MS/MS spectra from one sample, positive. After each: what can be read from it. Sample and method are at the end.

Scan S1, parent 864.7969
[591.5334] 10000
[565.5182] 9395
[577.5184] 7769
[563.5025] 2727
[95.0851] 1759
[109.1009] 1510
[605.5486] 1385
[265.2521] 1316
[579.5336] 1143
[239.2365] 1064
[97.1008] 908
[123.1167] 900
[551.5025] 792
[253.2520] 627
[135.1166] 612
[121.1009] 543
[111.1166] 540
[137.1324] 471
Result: [M+NH4]+ of TG 51:1, C54H102O6 (rule-based lipid annotation). Observed at 28.2 min.
Annotated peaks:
  95.0851 C7H11+
  97.1008 C7H13+
  109.1009 C8H13+
  111.1166 C8H15+
  121.1009 C9H13+
  123.1167 C9H15+
  135.1166 C10H15+
  137.1324 C10H17+
  239.2365 C16H31O+
  253.2520 C17H33O+
  265.2521 C18H33O+
  551.5025 C35H67O4+
  563.5025 C36H67O4+
  565.5182 C36H69O4+
  577.5184 C37H69O4+
  579.5336 C37H71O4+
  591.5334 C38H71O4+
  605.5486 C39H73O4+

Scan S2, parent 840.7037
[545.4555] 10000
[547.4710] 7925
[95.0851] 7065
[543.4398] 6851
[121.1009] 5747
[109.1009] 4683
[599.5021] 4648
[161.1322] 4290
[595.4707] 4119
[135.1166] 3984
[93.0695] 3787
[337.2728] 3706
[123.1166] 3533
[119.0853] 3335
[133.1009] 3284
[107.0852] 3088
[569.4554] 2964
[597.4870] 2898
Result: triacylglycerol; TG 50:6; C53H90O6; [M+NH4]+. Sum composition; the individual chains are not resolved. Observed at 25.7 min.
Annotated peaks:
  93.0695 C7H9+
  95.0851 C7H11+
  107.0852 C8H11+
  109.1009 C8H13+
  119.0853 C9H11+
  121.1009 C9H13+
  123.1166 C9H15+
  133.1009 C10H13+
  135.1166 C10H15+
  161.1322 C12H17+
  337.2728 C21H37O3+
  543.4398 C35H59O4+
  545.4555 C35H61O4+
  547.4710 C35H63O4+
  569.4554 C37H61O4+
  595.4707 C39H63O4+
  597.4870 C39H65O4+
  599.5021 C39H67O4+

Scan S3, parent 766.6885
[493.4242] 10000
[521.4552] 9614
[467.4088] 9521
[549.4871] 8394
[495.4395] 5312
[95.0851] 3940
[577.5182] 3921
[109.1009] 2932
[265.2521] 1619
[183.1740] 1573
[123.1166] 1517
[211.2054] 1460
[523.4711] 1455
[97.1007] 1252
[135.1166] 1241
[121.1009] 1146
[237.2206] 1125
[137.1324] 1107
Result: triacylglycerol; TG 44:1; C47H88O6; [M+NH4]+. Observed at 26.3 min.
Annotated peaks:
  95.0851 C7H11+
  97.1007 C7H13+
  109.1009 C8H13+
  121.1009 C9H13+
  123.1166 C9H15+
  135.1166 C10H15+
  137.1324 C10H17+
  183.1740 C12H23O+
  211.2054 C14H27O+
  237.2206 C16H29O+
  265.2521 C18H33O+
  467.4088 C29H55O4+
  493.4242 C31H57O4+
  495.4395 C31H59O4+
  521.4552 C33H61O4+
  523.4711 C33H63O4+
  549.4871 C35H65O4+
  577.5182 C37H69O4+

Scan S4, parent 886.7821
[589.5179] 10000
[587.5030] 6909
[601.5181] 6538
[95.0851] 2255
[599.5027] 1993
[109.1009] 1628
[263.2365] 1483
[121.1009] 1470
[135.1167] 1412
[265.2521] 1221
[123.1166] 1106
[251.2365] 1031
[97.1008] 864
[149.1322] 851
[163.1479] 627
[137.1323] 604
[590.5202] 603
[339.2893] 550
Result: Lipid: TG 53:4 (C56H100O6, [M+NH4]+). Only the total of carbons and double bonds is known. Observed at 27.3 min.
Annotated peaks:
  95.0851 C7H11+
  97.1008 C7H13+
  109.1009 C8H13+
  121.1009 C9H13+
  123.1166 C9H15+
  135.1167 C10H15+
  137.1323 C10H17+
  149.1322 C11H17+
  163.1479 C12H19+
  251.2365 C17H31O+
  263.2365 C18H31O+
  265.2521 C18H33O+
  339.2893 C21H39O3+
  587.5030 C38H67O4+
  589.5179 C38H69O4+
  599.5027 C39H67O4+
  601.5181 C39H69O4+

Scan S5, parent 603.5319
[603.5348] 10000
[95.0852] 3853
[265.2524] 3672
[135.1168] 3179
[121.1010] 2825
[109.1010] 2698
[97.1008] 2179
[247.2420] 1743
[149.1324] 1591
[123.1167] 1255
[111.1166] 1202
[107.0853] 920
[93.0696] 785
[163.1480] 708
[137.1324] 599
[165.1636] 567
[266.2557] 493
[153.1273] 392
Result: Ion formula C39H71O4+; adduct and structure open. Observed at 27.9 min.
Annotated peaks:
  93.0696 C7H9+
  95.0852 C7H11+
  97.1008 C7H13+
  107.0853 C8H11+
  109.1010 C8H13+
  111.1166 C8H15+
  121.1010 C9H13+
  123.1167 C9H15+
  135.1168 C10H15+
  137.1324 C10H17+
  149.1324 C11H17+
  153.1273 C10H17O+
  163.1480 C12H19+
  165.1636 C12H21+
  247.2420 C18H31+
  265.2524 C18H33O+
  603.5348 precursor

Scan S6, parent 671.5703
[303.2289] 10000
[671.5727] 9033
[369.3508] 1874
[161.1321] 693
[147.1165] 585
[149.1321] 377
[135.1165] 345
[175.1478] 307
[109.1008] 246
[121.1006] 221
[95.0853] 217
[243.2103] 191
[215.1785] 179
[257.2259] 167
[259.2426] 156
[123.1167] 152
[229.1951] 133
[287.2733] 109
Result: Tentative: CE 18:2 (C45H76O2, [M+Na]+). Observed at 28.1 min.
Annotated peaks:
  121.1006 C9H13+
  161.1321 C12H17+
  303.2289 C18H32NaO2+
  369.3508 C27H45+
  671.5727 precursor

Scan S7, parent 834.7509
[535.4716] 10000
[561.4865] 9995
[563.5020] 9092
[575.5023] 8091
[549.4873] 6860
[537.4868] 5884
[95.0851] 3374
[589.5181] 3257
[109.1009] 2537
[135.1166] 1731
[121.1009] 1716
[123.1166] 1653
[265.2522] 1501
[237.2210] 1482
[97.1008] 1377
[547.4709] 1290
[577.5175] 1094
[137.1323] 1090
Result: [M+NH4]+ of TG 49:2, C52H96O6 (rule-based lipid annotation). Observed at 27.2 min.
Annotated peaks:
  95.0851 C7H11+
  97.1008 C7H13+
  109.1009 C8H13+
  121.1009 C9H13+
  123.1166 C9H15+
  135.1166 C10H15+
  137.1323 C10H17+
  237.2210 C16H29O+
  265.2522 C18H33O+
  535.4716 C34H63O4+
  537.4868 C34H65O4+
  547.4709 C35H63O4+
  549.4873 C35H65O4+
  561.4865 C36H65O4+
  563.5020 C36H67O4+
  575.5023 C37H67O4+
  577.5175 C37H69O4+
  589.5181 C38H69O4+

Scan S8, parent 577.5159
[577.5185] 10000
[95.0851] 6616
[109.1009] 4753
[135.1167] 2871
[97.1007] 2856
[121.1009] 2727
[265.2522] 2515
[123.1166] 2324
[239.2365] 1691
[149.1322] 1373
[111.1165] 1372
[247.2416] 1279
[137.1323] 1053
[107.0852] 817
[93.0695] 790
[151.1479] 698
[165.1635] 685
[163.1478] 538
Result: Ion formula C37H69O4+; adduct and structure open. Likely class: Glycerolipids. Observed at 27.8 min.
Annotated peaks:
  93.0695 C7H9+
  95.0851 C7H11+
  97.1007 C7H13+
  107.0852 C8H11+
  109.1009 C8H13+
  111.1165 C8H15+
  121.1009 C9H13+
  123.1166 C9H15+
  135.1167 C10H15+
  137.1323 C10H17+
  149.1322 C11H17+
  151.1479 C11H19+
  163.1478 C12H19+
  165.1635 C12H21+
  239.2365 C16H31O+
  247.2416 C18H31+
  265.2522 C18H33O+
  577.5185 precursor

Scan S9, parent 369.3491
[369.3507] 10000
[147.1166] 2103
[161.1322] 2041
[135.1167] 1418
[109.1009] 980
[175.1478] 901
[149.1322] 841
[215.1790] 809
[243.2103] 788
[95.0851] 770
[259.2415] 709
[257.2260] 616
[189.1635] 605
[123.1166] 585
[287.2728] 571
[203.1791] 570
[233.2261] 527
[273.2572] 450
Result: Ion formula C27H45+; adduct and structure open. Likely class: Steroids and steroid derivatives. Observed at 27.6 min.
Annotated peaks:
  95.0851 C7H11+
  109.1009 C8H13+
  123.1166 C9H15+
  135.1167 C10H15+
  147.1166 C11H15+
  149.1322 C11H17+
  161.1322 C12H17+
  175.1478 C13H19+
  189.1635 C14H21+
  203.1791 C15H23+
  215.1790 C16H23+
  233.2261 C17H29+
  243.2103 C18H27+
  257.2260 C19H29+
  259.2415 C19H31+
  273.2572 C20H33+ (C7H12 lost)
  287.2728 C21H35+ (C6H10 lost)
  369.3507 precursor

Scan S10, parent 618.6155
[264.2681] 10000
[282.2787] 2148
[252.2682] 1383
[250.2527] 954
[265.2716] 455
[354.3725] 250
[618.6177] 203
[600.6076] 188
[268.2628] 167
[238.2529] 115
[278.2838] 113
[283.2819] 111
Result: Ion formula C41H80NO2+; adduct and structure open. Likely class: Sphingolipids. Observed at 24.6 min.
Annotated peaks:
  250.2527 C17H32N+
  252.2682 C17H34N+
  264.2681 C18H34N+
  282.2787 C18H36NO+
  618.6177 precursor

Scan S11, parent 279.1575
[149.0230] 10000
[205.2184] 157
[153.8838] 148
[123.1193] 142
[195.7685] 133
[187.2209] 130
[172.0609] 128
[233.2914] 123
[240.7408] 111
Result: C16H23O4+; most likely C16H22O4 as [M+H]+. No structure assigned. Likely class: Benzene and substituted derivatives. Observed at 25.7 min.
Annotated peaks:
  149.0230 C8H5O3+
Structure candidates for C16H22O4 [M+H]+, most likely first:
  Dibutyl phthalate, CCCCOC(=O)c1ccccc1C(=O)OCCCC (30%)
  Diisobutyl phthalate, CC(C)COC(=O)c1ccccc1C(=O)OCC(C)C (8%)
  Octyl hydrogen phthalate, CCCCCCCCOC(=O)c1ccccc1C(=O)O (5%)
  not listed (57%)

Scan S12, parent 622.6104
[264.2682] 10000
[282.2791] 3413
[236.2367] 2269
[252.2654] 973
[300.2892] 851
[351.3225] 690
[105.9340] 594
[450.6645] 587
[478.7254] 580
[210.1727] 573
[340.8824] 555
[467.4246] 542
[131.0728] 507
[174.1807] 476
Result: Lipid: Cer 18:1;O2/22:0 (C40H79NO3, [M+H]+). Observed at 24.3 min.
Annotated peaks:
  236.2367 C16H30N+
  264.2682 C18H34N+
  282.2791 C18H36NO+
  300.2892 C18H38NO2+

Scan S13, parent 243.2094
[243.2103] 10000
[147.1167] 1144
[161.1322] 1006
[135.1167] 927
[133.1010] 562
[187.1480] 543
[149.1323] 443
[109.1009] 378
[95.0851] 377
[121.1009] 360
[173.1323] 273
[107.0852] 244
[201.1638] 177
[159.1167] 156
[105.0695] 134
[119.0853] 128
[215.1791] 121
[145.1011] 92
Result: Ion formula C18H27+; adduct and structure open. Observed at 28.2 min.
Annotated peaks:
  95.0851 C7H11+
  105.0695 C8H9+
  107.0852 C8H11+
  109.1009 C8H13+
  119.0853 C9H11+
  121.1009 C9H13+
  133.1010 C10H13+
  135.1167 C10H15+
  145.1011 C11H13+ (C7H14 lost)
  147.1167 C11H15+ (C7H12 lost)
  149.1323 C11H17+ (C7H10 lost)
  159.1167 C12H15+ (C6H12 lost)
  161.1322 C12H17+ (C6H10 lost)
  173.1323 C13H17+ (C5H10 lost)
  187.1480 C14H19+ (C4H8 lost)
  201.1638 C15H21+ (C3H6 lost)
  215.1791 C16H23+ (C2H4 lost)
  243.2103 precursor

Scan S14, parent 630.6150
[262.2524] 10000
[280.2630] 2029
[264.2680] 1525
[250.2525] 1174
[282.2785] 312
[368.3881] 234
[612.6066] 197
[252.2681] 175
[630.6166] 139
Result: Ion formula C42H80NO2+; adduct and structure open. Likely class: Fatty Acyls. Observed at 24.4 min.
Annotated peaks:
  250.2525 C17H32N+
  262.2524 C18H32N+
  264.2680 C18H34N+
  280.2630 C18H34NO+
  630.6166 precursor

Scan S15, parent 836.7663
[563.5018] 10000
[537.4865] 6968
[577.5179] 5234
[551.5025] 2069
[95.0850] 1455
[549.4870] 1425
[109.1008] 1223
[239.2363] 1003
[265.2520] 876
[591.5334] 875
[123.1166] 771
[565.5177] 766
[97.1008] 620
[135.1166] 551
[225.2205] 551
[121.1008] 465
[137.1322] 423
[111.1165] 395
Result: triacylglycerol; TG 49:1; C52H98O6; [M+NH4]+. Observed at 27.7 min.
Annotated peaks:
  95.0850 C7H11+
  97.1008 C7H13+
  109.1008 C8H13+
  121.1008 C9H13+
  123.1166 C9H15+
  135.1166 C10H15+
  137.1322 C10H17+
  225.2205 C15H29O+
  239.2363 C16H31O+
  265.2520 C18H33O+
  537.4865 C34H65O4+
  549.4870 C35H65O4+
  551.5025 C35H67O4+
  563.5018 C36H67O4+
  565.5177 C36H69O4+
  577.5179 C37H69O4+
  591.5334 C38H71O4+

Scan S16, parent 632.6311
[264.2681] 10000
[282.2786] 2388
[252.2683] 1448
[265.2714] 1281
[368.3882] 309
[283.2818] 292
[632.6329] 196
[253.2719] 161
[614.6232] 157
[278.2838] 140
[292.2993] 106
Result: Lipid: Cer 18:1;O2/24:0 (C42H83NO3, [M+H-H2O]+). Observed at 25.0 min.
Annotated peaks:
  252.2683 C17H34N+
  264.2681 C18H34N+
  282.2786 C18H36NO+
  632.6329 precursor

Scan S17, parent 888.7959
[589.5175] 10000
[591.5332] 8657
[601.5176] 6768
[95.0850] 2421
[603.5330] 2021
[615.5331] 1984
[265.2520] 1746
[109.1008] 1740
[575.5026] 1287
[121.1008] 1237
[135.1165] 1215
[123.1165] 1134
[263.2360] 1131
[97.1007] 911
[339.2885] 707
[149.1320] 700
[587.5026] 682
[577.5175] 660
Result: triacylglycerol; TG 53:3; C56H102O6; [M+NH4]+. Observed at 27.8 min.
Annotated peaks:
  95.0850 C7H11+
  97.1007 C7H13+
  109.1008 C8H13+
  121.1008 C9H13+
  123.1165 C9H15+
  135.1165 C10H15+
  149.1320 C11H17+
  263.2360 C18H31O+
  265.2520 C18H33O+
  339.2885 C21H39O3+
  575.5026 C37H67O4+
  577.5175 C37H69O4+
  587.5026 C38H67O4+
  589.5175 C38H69O4+
  591.5332 C38H71O4+
  601.5176 C39H69O4+
  603.5330 C39H71O4+
  615.5331 C40H71O4+

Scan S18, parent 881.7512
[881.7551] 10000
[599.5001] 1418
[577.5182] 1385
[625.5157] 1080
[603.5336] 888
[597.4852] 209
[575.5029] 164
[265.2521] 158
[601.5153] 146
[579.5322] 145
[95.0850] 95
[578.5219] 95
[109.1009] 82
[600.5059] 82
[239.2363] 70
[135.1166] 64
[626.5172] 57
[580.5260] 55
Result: C55H102NaO6+; most likely C55H102O6 as [M+Na]+. No structure assigned. Likely class: Glycerolipids. Observed at 28.0 min.
Annotated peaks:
  95.0850 C7H11+
  109.1009 C8H13+
  135.1166 C10H15+
  239.2363 C16H31O+
  265.2521 C18H33O+
  575.5029 C37H67O4+
  577.5182 C37H69O4+
  597.4852 C37H66NaO4+
  603.5336 C39H71O4+
  625.5157 C39H70NaO4+
  881.7551 precursor

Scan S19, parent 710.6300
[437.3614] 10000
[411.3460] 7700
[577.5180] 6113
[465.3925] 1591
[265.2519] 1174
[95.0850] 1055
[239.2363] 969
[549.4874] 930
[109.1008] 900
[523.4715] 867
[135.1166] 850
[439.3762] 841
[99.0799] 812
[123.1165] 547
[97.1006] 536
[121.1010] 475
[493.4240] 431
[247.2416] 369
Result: C43H84NO6+; most likely C43H80O6 as [M+NH4]+. No structure assigned. Observed at 25.2 min.
Annotated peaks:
  95.0850 C7H11+
  97.1006 C7H13+
  99.0799 C6H11O+
  109.1008 C8H13+
  121.1010 C9H13+
  123.1165 C9H15+
  135.1166 C10H15+
  239.2363 C16H31O+
  265.2519 C18H33O+
  411.3460 C25H47O4+
  437.3614 C27H49O4+
  439.3762 C27H51O4+
  465.3925 C29H53O4+
  493.4240 C31H57O4+
  523.4715 C33H63O4+
  549.4874 C35H65O4+
  577.5180 C37H69O4+

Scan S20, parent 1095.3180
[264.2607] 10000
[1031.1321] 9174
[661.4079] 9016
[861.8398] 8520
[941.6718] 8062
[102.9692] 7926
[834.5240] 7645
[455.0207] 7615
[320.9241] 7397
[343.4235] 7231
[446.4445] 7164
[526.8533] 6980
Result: No annotation. Observed at 25.0 min.

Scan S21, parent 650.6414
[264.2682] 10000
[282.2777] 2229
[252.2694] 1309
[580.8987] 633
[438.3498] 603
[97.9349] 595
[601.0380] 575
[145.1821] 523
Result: ceramide; Cer 18:1;O2/24:0; C42H83NO3; [M+H]+. Observed at 25.1 min.
Annotated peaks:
  264.2682 C18H34N+
  282.2777 C18H36NO+

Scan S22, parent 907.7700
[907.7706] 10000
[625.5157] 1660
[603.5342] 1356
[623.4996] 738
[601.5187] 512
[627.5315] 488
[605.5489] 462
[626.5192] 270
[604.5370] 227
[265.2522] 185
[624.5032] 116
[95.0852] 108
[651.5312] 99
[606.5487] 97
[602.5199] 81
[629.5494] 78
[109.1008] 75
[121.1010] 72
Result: C57H104NaO6+; most likely C57H104O6 as [M+Na]+. No structure assigned. Likely class: Glycerolipids. Observed at 28.0 min.
Annotated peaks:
  95.0852 C7H11+
  109.1008 C8H13+
  121.1010 C9H13+
  265.2522 C18H33O+
  601.5187 C39H69O4+
  603.5342 C39H71O4+
  623.4996 C39H68NaO4+
  629.5494 C41H73O4+
  651.5312 C41H72NaO4+
  907.7706 precursor

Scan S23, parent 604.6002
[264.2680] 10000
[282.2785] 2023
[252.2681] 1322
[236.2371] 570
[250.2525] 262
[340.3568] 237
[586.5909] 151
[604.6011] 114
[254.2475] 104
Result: Lipid: Cer 18:1;O2/22:0 (C40H79NO3, [M+H-H2O]+). Double-bond positions are not determined. Observed at 24.2 min.
Annotated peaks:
  236.2371 C16H30N+
  252.2681 C17H34N+
  264.2680 C18H34N+
  282.2785 C18H36NO+
  604.6011 precursor

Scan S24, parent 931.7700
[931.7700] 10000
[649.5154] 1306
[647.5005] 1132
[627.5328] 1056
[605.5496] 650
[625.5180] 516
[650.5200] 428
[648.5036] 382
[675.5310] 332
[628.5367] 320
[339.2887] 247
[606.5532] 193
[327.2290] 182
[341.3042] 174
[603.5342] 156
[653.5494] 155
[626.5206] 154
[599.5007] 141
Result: C59H104NaO6+; most likely C59H104O6 as [M+Na]+. No structure assigned. Observed at 27.8 min.
Annotated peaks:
  327.2290 C20H32NaO2+
  339.2887 C21H39O3+
  341.3042 C21H41O3+
  603.5342 C39H71O4+
  605.5496 C39H73O4+
  625.5180 C41H69O4+
  647.5005 C41H68NaO4+
  653.5494 C43H73O4+
  675.5310 C43H72NaO4+
  931.7700 precursor

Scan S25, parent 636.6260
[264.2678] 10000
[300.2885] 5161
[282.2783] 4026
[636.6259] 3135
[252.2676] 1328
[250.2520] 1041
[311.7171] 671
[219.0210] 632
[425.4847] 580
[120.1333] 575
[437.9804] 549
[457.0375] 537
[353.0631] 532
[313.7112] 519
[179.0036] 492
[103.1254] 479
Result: Cer 18:1;O2/23:0, C41H81NO3, [M+H]+; ceramide by its class-specific fragments. Observed at 24.7 min.
Annotated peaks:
  250.2520 C17H32N+
  252.2676 C17H34N+
  264.2678 C18H34N+
  282.2783 C18H36NO+
  300.2885 C18H38NO2+
  636.6259 precursor

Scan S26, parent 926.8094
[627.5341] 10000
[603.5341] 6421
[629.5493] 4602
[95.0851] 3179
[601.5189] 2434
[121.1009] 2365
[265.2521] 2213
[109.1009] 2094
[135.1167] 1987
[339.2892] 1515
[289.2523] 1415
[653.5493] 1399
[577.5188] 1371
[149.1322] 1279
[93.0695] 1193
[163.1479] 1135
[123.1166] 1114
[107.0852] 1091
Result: [M+NH4]+ of TG 56:5, C59H104O6 (rule-based lipid annotation). Observed at 27.6 min.
Annotated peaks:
  93.0695 C7H9+
  95.0851 C7H11+
  107.0852 C8H11+
  109.1009 C8H13+
  121.1009 C9H13+
  123.1166 C9H15+
  135.1167 C10H15+
  149.1322 C11H17+
  163.1479 C12H19+
  265.2521 C18H33O+
  289.2523 C20H33O+
  339.2892 C21H39O3+
  577.5188 C37H69O4+
  601.5189 C39H69O4+
  603.5341 C39H71O4+
  627.5341 C41H71O4+
  629.5493 C41H73O4+
  653.5493 C43H73O4+

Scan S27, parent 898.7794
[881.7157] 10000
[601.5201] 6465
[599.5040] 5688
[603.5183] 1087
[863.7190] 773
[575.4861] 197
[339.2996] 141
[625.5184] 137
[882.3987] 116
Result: Lipid: TG 54:5 (C57H100O6, [M+NH4]+). Observed at 27.1 min.
Annotated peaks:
  599.5040 C39H67O4+
  601.5201 C39H69O4+
  603.5183 C38H69NO4+•

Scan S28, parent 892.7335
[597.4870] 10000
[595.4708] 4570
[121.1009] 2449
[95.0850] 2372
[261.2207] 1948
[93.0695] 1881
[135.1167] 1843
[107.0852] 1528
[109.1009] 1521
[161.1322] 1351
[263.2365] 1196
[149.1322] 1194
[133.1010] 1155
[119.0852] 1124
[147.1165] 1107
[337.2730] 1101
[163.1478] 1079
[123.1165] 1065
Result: Lipid: TG 54:8 (C57H94O6, [M+NH4]+). Observed at 25.8 min.
Annotated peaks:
  93.0695 C7H9+
  95.0850 C7H11+
  107.0852 C8H11+
  109.1009 C8H13+
  119.0852 C9H11+
  121.1009 C9H13+
  123.1165 C9H15+
  133.1010 C10H13+
  135.1167 C10H15+
  147.1165 C11H15+
  149.1322 C11H17+
  161.1322 C12H17+
  163.1478 C12H19+
  261.2207 C18H29O+
  263.2365 C18H31O+
  337.2730 C21H37O3+
  595.4708 C39H63O4+
  597.4870 C39H65O4+

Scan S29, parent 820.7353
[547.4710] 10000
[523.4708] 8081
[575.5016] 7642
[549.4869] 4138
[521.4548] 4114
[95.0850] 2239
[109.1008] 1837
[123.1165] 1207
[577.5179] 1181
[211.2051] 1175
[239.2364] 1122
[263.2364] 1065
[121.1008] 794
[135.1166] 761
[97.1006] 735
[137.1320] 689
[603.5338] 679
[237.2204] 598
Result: triacylglycerol; TG 48:2; C51H94O6; [M+NH4]+. Observed at 27.0 min.
Annotated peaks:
  95.0850 C7H11+
  97.1006 C7H13+
  109.1008 C8H13+
  121.1008 C9H13+
  123.1165 C9H15+
  135.1166 C10H15+
  137.1320 C10H17+
  211.2051 C14H27O+
  237.2204 C16H29O+
  239.2364 C16H31O+
  263.2364 C18H31O+
  521.4548 C33H61O4+
  523.4708 C33H63O4+
  547.4710 C35H63O4+
  549.4869 C35H65O4+
  575.5016 C37H67O4+
  577.5179 C37H69O4+
  603.5338 C39H71O4+

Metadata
MS platform: LTQ Velos ETD
Study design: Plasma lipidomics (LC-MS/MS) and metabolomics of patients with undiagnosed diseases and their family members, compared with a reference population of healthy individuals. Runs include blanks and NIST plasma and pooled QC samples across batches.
Method: LC-MS/MS lipidomics, positive mode
Run type: pooled QC
Dataset: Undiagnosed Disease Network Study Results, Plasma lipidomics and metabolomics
